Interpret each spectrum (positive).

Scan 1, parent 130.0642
++++ (over 50%): 51.0225 [C4H3+ (loss of C5H5N)]. +++ (15 to 50%): 74.0142. ++ (4 to 15%): 63.0209, 62.0162, 61.0062, 52.0175, 50.0148.
Call: C9H7N, [M+H]+: Quinoline or an isomer (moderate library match). c1ccc2ncccc2c1. Class: Quinolines and derivatives. RT 83 s.

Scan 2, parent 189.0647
++++ (over 50%): 65.0382 [C5H5+]. +++ (15 to 50%): 75.0215, 74.0123, 51.0215 [C4H3+]. ++ (4 to 15%): 103.0500, 102.0311, 92.0478 [C6H6N+ (loss of C4H3NO2)], 77.0371 [C6H5+], 76.0243, 64.0284, 52.0173 [C3H2N+].
Call: The ion is C10H9N2O2+. Confidence 1.00. RT 88 s.

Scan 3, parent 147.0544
++++ (over 50%): 76.0192, 74.0146, 65.0370 [C5H5+ (loss of C3H2N2O)], 51.0220 [C4H3+ (loss of C4H4N2O)]. +++ (15 to 50%): 75.0215, 66.0324 [C4H4N+ (loss of C4H3NO)], 52.0187 [C3H2N+ (loss of C5H5NO)], 50.0146. ++ (4 to 15%): 90.0317, 78.0328 [C5H4N+ (loss of C3H3NO)], 77.0368 [C6H5+ (loss of C2H2N2O)], 64.0159, 53.0372 [C4H5+ (loss of C4H2N2O)].
Call: The ion is C8H7N2O+. Confidence 1.00. RT 88 s.

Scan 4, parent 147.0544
++++ (over 50%): 74.0149, 51.0211 [C4H3+ (loss of C4H4N2O)]. +++ (15 to 50%): 77.0379 [C6H5+ (loss of C2H2N2O)], 76.0176, 75.0190, 65.0382 [C5H5+ (loss of C3H2N2O)], 63.0210. ++ (4 to 15%): 65.0212.
Call: Likely formula C8H6N2O ([M+H]+, ion C8H7N2O+). Confidence 0.96. RT 88 s.
Structure candidates for C8H6N2O [M+H]+, most likely first: 4-quinazolinol, Oc1ncnc2ccccc12, p=0.10 | 2H-phthalazin-1-one, O=c1[nH]ncc2ccccc12, p=0.09 | 4-methylindazol-3-one, Cc1cccc2c1C(=O)N=N2, p=0.06 | other, p=0.75

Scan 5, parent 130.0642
++++ (over 50%): 51.0224 [C4H3+ (loss of C5H5N)]. +++ (15 to 50%): 50.0149. ++ (4 to 15%): 91.0549, 76.0149, 74.0122, 62.0143, 52.0247.
Call: C9H7N, [M+H]+: Quinoline or an isomer (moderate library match). c1ccc2ncccc2c1. Compound class: Organoheterocyclic compounds > Quinolines and derivatives. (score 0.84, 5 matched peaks). RT 88 s.

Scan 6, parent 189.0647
++++ (over 50%): 77.0379 [C6H5+], 65.0388 [C5H5+], 51.0223 [C4H3+]. +++ (15 to 50%): 117.0546, 75.0222, 66.0398, 52.0246. ++ (4 to 15%): 130.0251, 103.0539 [C8H7+ (loss of C2H2N2O2)], 102.0331 [C7H4N+ (loss of C3H5NO2)], 91.0555 [C7H7+ (loss of C3H2N2O2)], 91.0397, 89.0354 [C2H5N2O2+], 79.0501, 55.0395, 50.0123.
Call: The ion is C10H9N2O2+. Confidence 1.00. RT 91 s.

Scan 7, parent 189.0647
++++ (over 50%): 65.0374 [C5H5+], 51.0227 [C4H3+]. +++ (15 to 50%): 138.0300, 89.0360, 76.0233, 75.0244, 66.0414, 63.0208, 52.0181 [C3H2N+]. ++ (4 to 15%): 154.0621, 131.0683, 130.0449, 85.0051, 79.0529 [C6H7+], 77.0389 [C6H5+], 74.0139, 53.0371 [C4H5+].
Call: Likely formula C10H8N2O2 ([M+H]+, ion C10H9N2O2+). Confidence 0.94. RT 91 s.
Structure candidates for C10H8N2O2 [M+H]+, most likely first: 6-hydroxy-2-phenylpyridazin-3-one, O=c1ccc(O)nn1-c1ccccc1, p=0.18 | 2-Acetyl-4(3H)-quinazolinone, CC(=O)c1nc2ccccc2c(=O)[nH]1, p=0.06 | other, p=0.76

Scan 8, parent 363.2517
++++ (over 50%): 91.0533 [C7H7+], 79.0535 [C6H7+], 67.0549 [C5H7+]. +++ (15 to 50%): 232.1277, 165.0687 [C13H9+], 155.0819, 144.0924, 142.0748, 129.0668, 128.0621, 117.0732, 116.0606, 115.0524 [C9H7+], 105.0686 [C8H9+], 95.0843 [C7H11+], 93.0670, 81.0688 [C6H9+], 77.0370 [C6H5+], 69.0703 [C5H9+], 55.0533 [C4H7+]. ++ (4 to 15%): 197.1267, 169.0989 [C13H13+].
Call: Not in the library, but it fragments like Corticosterone (CC12CCC(=O)C=C1CCC1C2C(O)CC2(C)C(C(=O)CO)CCC12) offset by +16.0313 = +CH4. Formula C22H34O4, [M+H]+. The link is tentative. RT 98 s.

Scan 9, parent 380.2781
++++ (over 50%): 105.0688 [C8H9+], 95.0842 [C7H11+], 93.0690 [C7H9+], 91.0523, 57.0325 [C3H5O+]. +++ (15 to 50%): 180.0895, 179.0807, 147.0524, 143.0807, 142.0772, 141.0685 [C11H9+], 133.0485 [C5H9O4+], 131.0855 [C10H11+], 121.0977, 115.0514, 111.0814 [C7H11O+], 106.0698, 83.0845 [C6H11+], 79.0529 [C6H7+], 77.0374 [C6H5+], 69.0318 [C4H5O+], 55.0514.
Call: The ion is C22H38NO4+. Confidence 0.96. RT 104 s.

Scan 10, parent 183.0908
++++ (over 50%): 77.0373 [C6H5+]. +++ (15 to 50%): 154.0609, 140.0500 [C10H6N+ (loss of C2H5N)], 139.0521, 130.0624, 128.0467, 127.0521, 115.0519, 113.0365, 102.0447, 89.0379 [C7H5+ (loss of C5H6N2)], 88.0248, 87.0212, 63.0227 [C5H3+], 51.0224 [C4H3+]. ++ (4 to 15%): 129.0660, 105.0441 [C6H5N2+ (loss of C6H6)], 103.0503, 101.0376 [C8H5+ (loss of C4H6N2)], 80.0520, 65.0380 [C5H5+], 64.0266.
Call: Likely formula C12H10N2 ([M+H]+, ion C12H11N2+). Confidence 0.97. RT 105 s.
Structure candidates for C12H10N2 [M+H]+, most likely first: 5,10-dihydrophenazine, c1ccc2c(c1)Nc1ccccc1N2, p=0.07 | 9H-carbazol-3-amine, Nc1ccc2[nH]c3ccccc3c2c1, p=0.05 | other, p=0.88

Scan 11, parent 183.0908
++++ (over 50%): 139.0533 [C11H7+ (loss of CH4N2)], 127.0516, 89.0369 [C7H5+ (loss of C5H6N2)], 77.0380 [C6H5+], 63.0226 [C5H3+], 51.0225 [C4H3+]. +++ (15 to 50%): 140.0468, 128.0538, 126.0428, 114.0315, 101.0358, 90.0434, 87.0215, 79.0377, 78.0410, 65.0385 [C5H5+], 52.0306. ++ (4 to 15%): 164.0483, 154.0578, 113.0390 [C9H5+ (loss of C3H6N2)], 91.0462, 53.0382 [C4H5+].
Call: Likely formula C12H10N2 ([M+H]+, ion C12H11N2+). Confidence 0.97. RT 105 s.
Structure candidates for C12H10N2 [M+H]+, most likely first: 5,10-dihydrophenazine, c1ccc2c(c1)Nc1ccccc1N2, p=0.07 | 9H-carbazol-3-amine, Nc1ccc2[nH]c3ccccc3c2c1, p=0.05 | other, p=0.88

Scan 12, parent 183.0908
++++ (over 50%): 89.0377 [C7H5+ (loss of C5H6N2)], 77.0380 [C6H5+]. +++ (15 to 50%): 140.0485 [C10H6N+ (loss of C2H5N)], 139.0530 [C11H7+ (loss of CH4N2)], 127.0558, 113.0364, 102.0391, 101.0374 [C8H5+ (loss of C4H6N2)], 87.0214, 80.0494 [C5H6N+], 75.0209, 66.0275, 65.0362, 63.0224 [C5H3+], 53.0372 [C4H5+], 52.0312, 51.0242 [C4H3+]. ++ (4 to 15%): 181.0747, 138.0472, 126.0457, 115.0541 [C9H7+ (loss of C3H4N2)], 78.0363.
Call: Likely formula C12H10N2 ([M+H]+, ion C12H11N2+). Confidence 0.96. RT 106 s.
Structure candidates for C12H10N2 [M+H]+, most likely first: 5,10-dihydrophenazine, c1ccc2c(c1)Nc1ccccc1N2, p=0.19 | 9H-carbazol-3-amine, Nc1ccc2[nH]c3ccccc3c2c1, p=0.04 | other, p=0.77

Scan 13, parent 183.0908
++++ (over 50%): 127.0515, 113.0390 [C9H5+ (loss of C3H6N2)], 101.0387 [C8H5+ (loss of C4H6N2)], 89.0378 [C7H5+ (loss of C5H6N2)], 77.0376 [C6H5+], 65.0378 [C5H5+], 63.0211 [C5H3+], 51.0232 [C4H3+]. +++ (15 to 50%): 164.0445, 140.0497 [C10H6N+ (loss of C2H5N)], 139.0527 [C11H7+ (loss of CH4N2)], 128.0529, 126.0443, 115.0560, 114.0412, 91.0391, 88.0314, 87.0203, 76.0163, 75.0216, 62.0122, 53.0376 [C4H5+].
Call: Likely formula C12H10N2 ([M+H]+, ion C12H11N2+). Confidence 0.97. RT 106 s.
Structure candidates for C12H10N2 [M+H]+, most likely first: 5,10-dihydrophenazine, c1ccc2c(c1)Nc1ccccc1N2, p=0.07 | 9H-carbazol-3-amine, Nc1ccc2[nH]c3ccccc3c2c1, p=0.05 | other, p=0.88

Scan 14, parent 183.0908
++++ (over 50%): 139.0515, 127.0528 [C10H7+ (loss of C2H4N2)], 89.0374 [C7H5+ (loss of C5H6N2)], 77.0372 [C6H5+], 75.0221, 63.0227 [C5H3+], 51.0221 [C4H3+]. +++ (15 to 50%): 154.0619, 140.0506 [C10H6N+ (loss of C2H5N)], 137.0328, 128.0650, 125.0359, 113.0354, 102.0461, 80.0476 [C5H6N+], 78.0375, 74.0149, 65.0387 [C5H5+], 64.0282, 64.0168 [C4H2N+], 53.0378 [C4H5+], 52.0300.
Call: Likely formula C12H10N2 ([M+H]+, ion C12H11N2+). Confidence 0.96. RT 107 s.
Structure candidates for C12H10N2 [M+H]+, most likely first: 5,10-dihydrophenazine, c1ccc2c(c1)Nc1ccccc1N2, p=0.07 | 9H-carbazol-3-amine, Nc1ccc2[nH]c3ccccc3c2c1, p=0.05 | other, p=0.88

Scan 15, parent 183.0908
++++ (over 50%): 139.0530 [C11H7+ (loss of CH4N2)], 89.0387 [C7H5+ (loss of C5H6N2)], 80.0493 [C5H6N+], 77.0374 [C6H5+], 63.0211, 53.0374 [C4H5+], 51.0225 [C4H3+]. +++ (15 to 50%): 179.0668, 153.0533, 140.0511, 137.0359, 127.0550 [C10H7+ (loss of C2H4N2)], 114.0416, 113.0397 [C9H5+ (loss of C3H6N2)], 102.0420, 101.0384 [C8H5+ (loss of C4H6N2)], 100.0229, 88.0311, 78.0468, 78.0315, 75.0208, 65.0353.
Call: Likely formula C12H10N2 ([M+H]+, ion C12H11N2+). Confidence 0.96. RT 108 s.
Structure candidates for C12H10N2 [M+H]+, most likely first: 5,10-dihydrophenazine, c1ccc2c(c1)Nc1ccccc1N2, p=0.07 | 9H-carbazol-3-amine, Nc1ccc2[nH]c3ccccc3c2c1, p=0.05 | other, p=0.88

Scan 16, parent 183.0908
++++ (over 50%): 139.0506, 80.0475, 63.0213 [C5H3+], 53.0388 [C4H5+], 51.0218 [C4H3+]. +++ (15 to 50%): 154.0618, 140.0490 [C10H6N+ (loss of C2H5N)], 128.0484 [C9H6N+ (loss of C3H5N)], 127.0520, 126.0430, 115.0530 [C9H7+ (loss of C3H4N2)], 113.0349, 112.0402, 101.0382 [C8H5+ (loss of C4H6N2)], 87.0233, 78.0425, 78.0356, 77.0380 [C6H5+], 65.0380 [C5H5+], 64.0299, 62.0129, 50.0134.
Call: Likely formula C12H10N2 ([M+H]+, ion C12H11N2+). Confidence 0.95. RT 109 s.
Structure candidates for C12H10N2 [M+H]+, most likely first: 5,10-dihydrophenazine, c1ccc2c(c1)Nc1ccccc1N2, p=0.25 | 4-N-phenylcyclohexa-2,5-diene-1,4-diimine, N=C1C=CC(=Nc2ccccc2)C=C1, p=0.04 | 9H-carbazol-3-amine, Nc1ccc2[nH]c3ccccc3c2c1, p=0.04 | other, p=0.67

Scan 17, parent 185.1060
++++ (over 50%): 80.0500 [C5H6N+], 65.0378 [C5H5+], 53.0384 [C4H5+]. +++ (15 to 50%): 140.0501 [C10H6N+ (loss of C2H7N)], 139.0507, 113.0376 [C9H5+ (loss of C3H8N2)], 92.0485 [C6H6N+ (loss of C6H7N)], 89.0385 [C7H5+ (loss of C5H8N2)], 81.0536, 78.0332 [C5H4N+], 77.0399 [C6H5+], 66.0460, 64.0226, 63.0234 [C5H3+], 52.0249, 51.0222 [C4H3+]. ++ (4 to 15%): 117.0517, 93.0554, 88.0308, 72.9974, 54.0341 [C3H4N+], 50.0145.
Call: Likely formula C12H12N2 ([M+H]+, ion C12H13N2+). Confidence 0.97. RT 112 s.

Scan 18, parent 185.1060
++++ (over 50%): 80.0489 [C5H6N+], 53.0378 [C4H5+]. +++ (15 to 50%): 139.0536 [C11H7+ (loss of CH6N2)], 89.0389 [C7H5+ (loss of C5H8N2)], 81.0519, 78.0400, 75.0216, 66.0458, 65.0392 [C5H5+], 63.0211 [C5H3+], 54.0413, 54.0318, 51.0230 [C4H3+]. ++ (4 to 15%): 141.0524, 140.0519, 127.0475, 93.0546, 92.0492 [C6H6N+ (loss of C6H7N)], 79.0406, 77.0369 [C6H5+], 67.0474, 66.0325 [C4H4N+].
Call: Likely formula C12H12N2 ([M+H]+, ion C12H13N2+). Confidence 0.96. RT 112 s.

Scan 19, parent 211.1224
++++ (over 50%): 167.0722, 139.0525 [C11H7+ (loss of C3H8N2)], 91.0524 [C7H7+], 65.0380 [C5H5+], 51.0219 [C4H3+]. +++ (15 to 50%): 166.0637 [C12H8N+ (loss of C2H7N)], 140.0456, 128.0499 [C9H6N+ (loss of C5H9N)], 117.0548, 116.0578, 115.0533 [C9H7+ (loss of C5H8N2)], 91.0370, 77.0381 [C6H5+], 66.0403, 63.0209, 50.0143. ++ (4 to 15%): 141.0692 [C11H9+ (loss of C3H6N2)], 140.0595, 102.0309, 89.0404, 78.0336 [C5H4N+], 52.0274.
Call: Likely formula C14H14N2 ([M+H]+, ion C14H15N2+). Confidence 0.86. RT 113 s.
Structure candidates for C14H14N2 [M+H]+, most likely first: N,N-diphenylaziridin-1-amine, c1ccc(N(c2ccccc2)N2CC2)cc1, p=0.07 | 2-ethenyl-1,1-diphenylhydrazine, C=CNN(c1ccccc1)c1ccccc1, p=0.05 | other, p=0.88

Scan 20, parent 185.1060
++++ (over 50%): 80.0484 [C5H6N+], 66.0439, 65.0374 [C5H5+], 53.0374 [C4H5+], 51.0225 [C4H3+]. +++ (15 to 50%): 140.0546, 139.0531 [C11H7+ (loss of CH6N2)], 93.0553, 89.0374 [C7H5+ (loss of C5H8N2)], 81.0582, 64.0301, 54.0398, 54.0318, 52.0299. ++ (4 to 15%): 126.0430, 103.0548 [C8H7+ (loss of C4H6N2)], 92.0447, 91.0561, 88.0256, 77.0359, 63.0238 [C5H3+], 52.0173 [C3H2N+].
Call: Likely formula C12H12N2 ([M+H]+, ion C12H13N2+). Confidence 0.97. RT 114 s.

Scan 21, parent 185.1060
++++ (over 50%): 140.0482 [C10H6N+ (loss of C2H7N)], 139.0521, 80.0477 [C5H6N+], 65.0385 [C5H5+], 53.0370 [C4H5+]. +++ (15 to 50%): 164.0465, 139.0765, 101.0352, 93.0556, 92.0547, 89.0377 [C7H5+ (loss of C5H8N2)], 88.0292, 81.0526, 79.0330, 67.0504, 66.0438, 64.0196 [C4H2N+], 63.0220 [C5H3+], 54.0418, 52.0268, 51.0209. ++ (4 to 15%): 79.0468.
Call: Likely formula C12H12N2 ([M+H]+, ion C12H13N2+). Confidence 0.94. RT 114 s.
Structure candidates for C12H12N2 [M+H]+, most likely first: 2-N-phenylbenzene-1,2-diamine, Nc1ccccc1Nc1ccccc1, p=0.26 | N-Phenyl-1,4-benzenediamine, Nc1ccc(Nc2ccccc2)cc1, p=0.04 | 4a,5,10,10a-tetrahydrophenazine, C1=CC2Nc3ccccc3NC2C=C1, p=0.03 | other, p=0.67

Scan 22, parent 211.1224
++++ (over 50%): 167.0718, 91.0541 [C7H7+], 77.0381 [C6H5+], 65.0385 [C5H5+]. +++ (15 to 50%): 168.0759, 166.0635 [C12H8N+ (loss of C2H7N)], 140.0507, 139.0512, 127.0502, 101.0336, 66.0453, 51.0222 [C4H3+], 50.0133. ++ (4 to 15%): 141.0713, 115.0516, 103.0526 [C8H7+], 92.0481 [C6H6N+], 90.0450, 80.0479 [C5H6N+], 79.0562, 78.0424, 54.0324 [C3H4N+].
Call: Likely formula C14H14N2 ([M+H]+, ion C14H15N2+). Confidence 0.88. RT 115 s.
Structure candidates for C14H14N2 [M+H]+, most likely first: N,N-diphenylaziridin-1-amine, c1ccc(N(c2ccccc2)N2CC2)cc1, p=0.07 | 2-ethenyl-1,1-diphenylhydrazine, C=CNN(c1ccccc1)c1ccccc1, p=0.05 | other, p=0.88

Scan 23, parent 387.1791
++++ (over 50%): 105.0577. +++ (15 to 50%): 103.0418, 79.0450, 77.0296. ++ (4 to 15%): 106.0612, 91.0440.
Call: Not annotated. RT 116 s.

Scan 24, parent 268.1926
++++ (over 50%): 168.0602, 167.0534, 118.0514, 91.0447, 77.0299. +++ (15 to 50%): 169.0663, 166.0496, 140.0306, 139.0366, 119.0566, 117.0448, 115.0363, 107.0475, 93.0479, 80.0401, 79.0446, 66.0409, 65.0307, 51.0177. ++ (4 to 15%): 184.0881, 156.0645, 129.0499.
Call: Unassigned. RT 118 s.

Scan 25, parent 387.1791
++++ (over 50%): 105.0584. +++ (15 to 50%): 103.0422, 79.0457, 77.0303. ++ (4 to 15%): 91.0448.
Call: No confident match or formula. RT 120 s.

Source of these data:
Organism: Antarctic bacteria
MS platform: Agilent QTOF
Study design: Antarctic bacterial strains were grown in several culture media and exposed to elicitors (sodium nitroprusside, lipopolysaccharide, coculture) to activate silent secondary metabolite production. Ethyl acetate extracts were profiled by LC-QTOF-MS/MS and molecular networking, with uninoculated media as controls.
Sample metadata: medium: M1
Project: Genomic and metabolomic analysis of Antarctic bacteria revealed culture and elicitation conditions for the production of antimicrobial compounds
